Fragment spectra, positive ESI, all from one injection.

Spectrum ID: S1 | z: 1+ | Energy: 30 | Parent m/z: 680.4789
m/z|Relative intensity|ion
67.055|6|C5H7+
69.070|3|
79.055|4|
81.070|9|C6H9+
91.055|4|
93.070|7|C7H9+
95.086|9|C7H11+
105.070|3|
107.086|5|C8H11+
109.101|4|C8H13+
119.086|9|C9H11+
121.101|5|C9H13+
131.086|4|C10H11+
133.101|3|
135.117|3|
145.101|3|
335.257|6|
337.273|3|
439.202|16|C26H32O4P+
495.265|100|C30H40O4P+
551.328|46|C34H48O4P+
607.390|9|C38H56O4P+
//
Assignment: Composition C42H67NO4P+; not identified further. This ion alone may not settle the call. (p = 0.96). RT = 0.4 min

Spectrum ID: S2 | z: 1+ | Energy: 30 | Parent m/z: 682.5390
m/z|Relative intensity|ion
67.055|11|C5H7+
69.070|7|C5H9+
79.055|5|C6H7+
81.070|17|C6H9+
83.086|6|C6H11+
91.055|8|C7H7+
93.070|8|C7H9+
95.086|16|C7H11+
97.102|5|C7H13+
105.070|5|C8H9+
107.086|6|C8H11+
109.101|9|C8H13+
119.086|100|C9H11+
120.089|25|
121.101|7|C9H13+
123.117|5|C9H15+
131.085|5|C10H11+
133.101|7|C10H13+
135.117|4|C10H15+
147.117|5|C11H15+
161.132|4|C12H17+
337.273|36|C21H37O3+
//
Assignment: Ion C43H72NO5+, likely [M+NH4]+ of C43H68O5; structure open. Class: Glycerolipids. (p = 0.96). RT = 0.5 min

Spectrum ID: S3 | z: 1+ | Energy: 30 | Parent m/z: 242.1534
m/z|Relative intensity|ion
74.061|3|
91.055|100|C7H7+
134.096|7|C9H12N+
150.091|17|C9H12NO+
181.101|20|C14H13+
242.154|49|C16H20NO+ (precursor)
//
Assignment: Composition C16H20NO+; not identified further. (p = 1.00). RT = 0.5 min

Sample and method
Sample origin: Mus musculus
Mass spectrometer: Thermo Q Exactive HF-X Orbitrap
Genotype: hepatic Pptc7 knockout
Material: Liver
Treatment: fasting 18 h
Extract: acetonitrile/methanol/water 4/4/2
Method: HILIC positive mode
This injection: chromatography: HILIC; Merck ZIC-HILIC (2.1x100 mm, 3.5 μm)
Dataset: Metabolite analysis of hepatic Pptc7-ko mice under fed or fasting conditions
